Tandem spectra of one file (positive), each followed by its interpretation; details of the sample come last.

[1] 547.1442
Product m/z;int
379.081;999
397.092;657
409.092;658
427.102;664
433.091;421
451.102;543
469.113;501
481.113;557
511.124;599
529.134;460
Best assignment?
The ion is C26H27O13+. Likely class: Flavonoids. (p = 1.00). It comes off at 4.0 min.
Assigned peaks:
- 529.134 C26H25O12+ (H2O lost)
- 511.124 C26H23O11+ (2 H2O lost)
- 481.113 C25H21O10+ (CH6O3 lost)
- 469.113 C24H21O10+ (C2H6O3 lost)
- 451.102 C24H19O9+ (C2H8O4 lost)
- 433.091 C24H17O8+
- 427.102 C22H19O9+
- 409.092 C22H17O8+
- 397.092 C21H17O8+
- 379.081 C21H15O7+

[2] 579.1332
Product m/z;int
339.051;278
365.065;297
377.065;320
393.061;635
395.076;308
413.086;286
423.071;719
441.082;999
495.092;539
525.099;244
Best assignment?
Ion C26H27O15+, likely [M+H]+ of C26H26O15; structure open. Likely class: Flavonoids. (p = 0.99). It comes off at 3.9 min.
Assigned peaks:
- 495.092 C25H19O11+ (CH8O4 lost)
- 441.082 C22H17O10+
- 413.086 C21H17O9+
- 395.076 C21H15O8+
- 365.065 C20H13O7+
- 339.051 C18H11O7+

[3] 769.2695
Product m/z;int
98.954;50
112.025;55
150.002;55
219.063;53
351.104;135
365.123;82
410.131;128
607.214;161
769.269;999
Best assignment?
Ion C37H46NaO16+, likely [M+Na]+ of C37H46O16; structure open. (p = 0.94). It comes off at 5.1 min.
Candidates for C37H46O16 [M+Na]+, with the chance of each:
- COc1cc(C2OCC3C(c4cc(OC)c(OC(CO)C(O)c5ccc(OC6OC(CO)C(O)C(O)C6O)c(OC)c5)c(OC)c4)OCC23)ccc1O (in silico): 14%
- COc1cc(C2OC(c3cc(OC)c(OC(CO)C(O)c4ccc(OC5OC(CO)C(O)C(O)C5O)c(OC)c4)c(OC)c3)C3COCC23)ccc1O: 4%
- none of these: 82%
Assigned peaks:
- 769.269 C37H46NaO16+ precursor
- 607.214 C31H36NaO11+
- 410.131 C30H18O2+•
- 351.104 C15H20NaO8+
- 219.063 C10H12NaO4+

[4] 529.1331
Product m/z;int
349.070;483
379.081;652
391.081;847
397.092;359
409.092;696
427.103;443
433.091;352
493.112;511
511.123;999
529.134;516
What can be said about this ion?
The ion is C26H25O12+. Likely class: Flavonoids. (p = 0.93). It comes off at 4.0 min.
Assigned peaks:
- 529.134 C26H25O12+ precursor
- 511.123 C26H23O11+ (H2O lost)
- 493.112 C26H21O10+ (2 H2O lost)
- 433.091 C24H17O8+ (C2H8O4 lost)
- 427.103 C22H19O9+
- 409.092 C22H17O8+
- 397.092 C21H17O8+
- 391.081 C22H15O7+
- 379.081 C21H15O7+
- 349.070 C20H13O6+

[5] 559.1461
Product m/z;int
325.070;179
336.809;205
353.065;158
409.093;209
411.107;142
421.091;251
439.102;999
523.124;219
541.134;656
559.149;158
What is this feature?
Ion formula probably C27H27O13+. (p = 0.81). It comes off at 4.9 min.
Assigned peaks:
- 559.149 C27H27O13+ precursor
- 541.134 C27H25O12+ (H2O lost)
- 523.124 C27H23O11+ (2 H2O lost)
- 439.102 C23H19O9+
- 421.091 C23H17O8+
- 411.107 C22H19O8+
- 409.093 C22H17O8+
- 353.065 C19H13O7+
- 325.070 C18H13O6+

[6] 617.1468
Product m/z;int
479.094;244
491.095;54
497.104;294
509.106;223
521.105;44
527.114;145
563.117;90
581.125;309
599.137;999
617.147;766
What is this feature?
The ion is C27H30NaO15+. Likely class: Flavonoids. (p = 1.00). It comes off at 3.8 min.
Assigned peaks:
- 617.147 C27H30NaO15+ precursor
- 599.137 C27H28NaO14+ (H2O lost)
- 497.104 C23H22NaO11+
- 479.094 C23H20NaO10+

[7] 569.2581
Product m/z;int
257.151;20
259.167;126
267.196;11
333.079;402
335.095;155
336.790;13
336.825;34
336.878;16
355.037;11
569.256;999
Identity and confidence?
Ion C26H42NaO12+, likely [M+Na]+ of C26H42O12; structure open. (p = 0.98). It comes off at 5.1 min.
Assigned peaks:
- 569.256 C26H42NaO12+ precursor
- 335.095 C11H20NaO10+
- 333.079 C11H18NaO10+
- 259.167 C15H24NaO2+
- 257.151 C15H22NaO2+

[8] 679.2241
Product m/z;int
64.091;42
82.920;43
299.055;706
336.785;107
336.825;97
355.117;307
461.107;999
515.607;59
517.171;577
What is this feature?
Ion C32H39O16+, likely [M+H]+ of C32H38O16; structure open. (p = 0.97). It comes off at 4.8 min.
Assigned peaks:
- 517.171 C26H29O11+
- 461.107 C22H21O11+
- 355.117 C20H19O6+
- 299.055 C16H11O6+

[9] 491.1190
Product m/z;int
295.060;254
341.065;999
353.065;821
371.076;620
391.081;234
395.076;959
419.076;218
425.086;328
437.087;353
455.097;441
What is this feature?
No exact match. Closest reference: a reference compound, O=C1c2c(O)cc(O)cc2OC(c2ccc(O)c(OC3OC(CO)C(O)C(O)C3O)c2)C1O ([M+H-H2O]+ 449.1078), shifted by +42.0106 (+C2H2O). That gives C23H23O12+. Treat the relationship as a lead only. It comes off at 4.6 min.
Assigned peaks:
- 455.097 C23H19O10+ (2 H2O lost)
- 437.087 C23H17O9+ (3 H2O lost)
- 425.086 C22H17O9+ (CH6O3 lost)
- 419.076 C23H15O8+ (H8O4 lost)
- 395.076 C21H15O8+ (C2H8O4 lost)
- 391.081 C22H15O7+
- 371.076 C19H15O8+
- 353.065 C19H13O7+
- 341.065 C18H13O7+
- 295.060 C17H11O5+

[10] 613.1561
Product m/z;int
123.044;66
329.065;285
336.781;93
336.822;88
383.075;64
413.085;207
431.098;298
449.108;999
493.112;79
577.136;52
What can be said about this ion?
Ion C30H29O14+, likely [M+H]+ of C30H28O14; structure open. Likely class: Flavonoids. (p = 0.98). It comes off at 4.9 min.
Assigned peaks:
- 577.136 C30H25O12+ (2 H2O lost)
- 493.112 C26H21O10+
- 449.108 C21H21O11+
- 431.098 C21H19O10+
- 383.075 C20H15O8+
- 329.065 C17H13O7+
- 123.044 C7H7O2+

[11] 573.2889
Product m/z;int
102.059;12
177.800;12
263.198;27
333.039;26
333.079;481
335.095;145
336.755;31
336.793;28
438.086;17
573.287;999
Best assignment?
Ion C26H46NaO12+, likely [M+Na]+ of C26H46O12; structure open. (p = 0.95). It comes off at 4.7 min.
Assigned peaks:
- 573.287 C26H46NaO12+ precursor
- 335.095 C11H20NaO10+
- 333.079 C11H18NaO10+
- 263.198 C15H28NaO2+

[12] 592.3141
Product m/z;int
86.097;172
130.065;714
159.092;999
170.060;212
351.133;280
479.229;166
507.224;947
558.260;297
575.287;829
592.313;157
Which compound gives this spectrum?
Ion C32H42N5O6+, likely [M+H]+ of C32H41N5O6; structure open. Likely class: Carboxylic acids and derivatives. (p = 0.96). It comes off at 5.1 min.
Assigned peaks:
- 592.313 C32H42N5O6+ precursor
- 575.287 C32H39N4O6+ (NH3 lost)
- 507.224 C27H31N4O6+ (C5H11N lost)
- 479.229 C26H31N4O5+
- 351.133 C20H19N2O4+
- 170.060 C11H8NO+
- 159.092 C10H11N2+
- 130.065 C9H8N+
- 86.097 C5H12N+

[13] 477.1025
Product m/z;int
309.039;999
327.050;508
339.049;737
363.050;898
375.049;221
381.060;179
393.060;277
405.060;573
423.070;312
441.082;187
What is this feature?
Ion C22H21O12+, likely [M+H]+ of C22H20O12; structure open. Likely class: Anthracenes. (p = 0.97). It comes off at 4.2 min.
Candidates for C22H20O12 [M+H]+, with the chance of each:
- Cc1c(C(=O)O)c(O)cc2c1C(=O)c1c(cc(O)c(C3OC(CO)C(O)C(O)C3O)c1O)C2=O: 30%
- none of these: 70%
Assigned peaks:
- 441.082 C22H17O10+ (2 H2O lost)
- 423.070 C22H15O9+ (3 H2O lost)
- 405.060 C22H13O8+ (H8O4 lost)
- 393.060 C21H13O8+ (CH8O4 lost)
- 381.060 C20H13O8+ (C2H8O4 lost)
- 375.049 C21H11O7+
- 363.050 C20H11O7+
- 339.049 C18H11O7+
- 327.050 C17H11O7+
- 309.039 C17H9O6+

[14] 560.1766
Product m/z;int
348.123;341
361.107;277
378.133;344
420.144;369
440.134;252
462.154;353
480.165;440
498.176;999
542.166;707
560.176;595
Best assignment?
Ion formula probably C27H30NO12+. (p = 0.82). It comes off at 4.4 min.
Assigned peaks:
- 560.176 C27H30NO12+ precursor
- 542.166 C27H28NO11+ (H2O lost)
- 498.176 C26H28NO9+ (CH2O3 lost)
- 480.165 C26H26NO8+ (CH4O4 lost)
- 462.154 C26H24NO7+ (CH6O5 lost)
- 440.134 C23H22NO8+
- 420.144 C24H22NO6+
- 378.133 C22H20NO5+
- 361.107 C22H17O5+
- 348.123 C21H18NO4+

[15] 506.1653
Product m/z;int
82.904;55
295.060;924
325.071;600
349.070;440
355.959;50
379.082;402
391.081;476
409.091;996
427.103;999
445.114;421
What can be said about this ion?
Ion formula probably C24H28NO11+. (p = 0.66). It comes off at 4.0 min.
Assigned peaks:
- 445.114 C22H21O10+ (C2H7NO lost)
- 427.103 C22H19O9+ (C2H9NO2 lost)
- 409.091 C22H17O8+ (C2H11NO3 lost)
- 391.081 C22H15O7+
- 379.082 C21H15O7+
- 325.071 C18H13O6+
- 295.060 C17H11O5+

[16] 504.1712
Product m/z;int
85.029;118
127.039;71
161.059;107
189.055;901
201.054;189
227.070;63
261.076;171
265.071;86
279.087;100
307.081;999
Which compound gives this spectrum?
Ion C21H30NO13+, likely [M+NH4]+ of C21H26O13; structure open. (p = 0.99). It comes off at 3.9 min.
Assigned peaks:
- 307.081 C15H15O7+
- 279.087 C14H15O6+
- 265.071 C13H13O6+
- 261.076 C14H13O5+
- 227.070 C14H11O3+
- 201.054 C12H9O3+
- 189.055 C11H9O3+
- 161.059 C10H9O2+
- 127.039 C6H7O3+
- 85.029 C4H5O2+

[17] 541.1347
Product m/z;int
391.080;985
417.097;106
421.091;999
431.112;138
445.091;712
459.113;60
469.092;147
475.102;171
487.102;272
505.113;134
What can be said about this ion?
Precursor ion composition C27H25O12+; no structure assigned. It comes off at 4.6 min.
Assigned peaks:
- 505.113 C27H21O10+ (2 H2O lost)
- 487.102 C27H19O9+ (3 H2O lost)
- 475.102 C26H19O9+ (CH6O3 lost)
- 469.092 C27H17O8+ (H8O4 lost)
- 445.091 C25H17O8+ (C2H8O4 lost)
- 431.112 C25H19O7+
- 421.091 C23H17O8+
- 417.097 C24H17O7+
- 391.080 C22H15O7+

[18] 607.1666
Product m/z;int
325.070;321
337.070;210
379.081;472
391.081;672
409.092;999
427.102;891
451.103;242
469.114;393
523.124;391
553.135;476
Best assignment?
Level 3: related to the [M+H]+ ion of Isoschaftoside, O=c1cc(-c2ccc(O)cc2)oc2c(C3OC(CO)C(O)C(O)C3O)c(O)c(C3OCC(O)C(O)C3O)c(O)c12, with +C2H2O (+42.0106 Da). Formula C28H30O15, [M+H]+. Treat the relationship as a lead only. It comes off at 4.7 min.
Assigned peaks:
- 553.135 C28H25O12+ (3 H2O lost)
- 523.124 C27H23O11+ (CH8O4 lost)
- 469.114 C24H21O10+
- 427.102 C22H19O9+
- 409.092 C22H17O8+
- 379.081 C21H15O7+
- 337.070 C19H13O6+
- 325.070 C18H13O6+

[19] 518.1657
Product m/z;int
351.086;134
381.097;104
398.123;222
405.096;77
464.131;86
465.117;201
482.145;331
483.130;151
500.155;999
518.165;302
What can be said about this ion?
Ion formula probably C25H28NO11+. (p = 0.67). It comes off at 4.2 min.
Assigned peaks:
- 518.165 C25H28NO11+ precursor
- 500.155 C25H26NO10+ (H2O lost)
- 483.130 C25H23O10+ (H2O + NH3 lost)
- 482.145 C25H24NO9+ (2 H2O lost)
- 465.117 C25H21O9+ (2 H2O + NH3 lost)
- 405.096 C23H17O7+
- 398.123 C21H20NO7+
- 381.097 C21H17O7+
- 351.086 C20H15O6+

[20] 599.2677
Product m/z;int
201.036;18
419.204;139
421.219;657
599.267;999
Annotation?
The ion is C27H44NaO13+. (p = 0.96). It comes off at 4.5 min.
Assigned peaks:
- 599.267 C27H44NaO13+ precursor
- 421.219 C21H34NaO7+
- 419.204 C21H32NaO7+

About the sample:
Organism or sample type: Glycine max
Instrument: Orbitrap Fusion
This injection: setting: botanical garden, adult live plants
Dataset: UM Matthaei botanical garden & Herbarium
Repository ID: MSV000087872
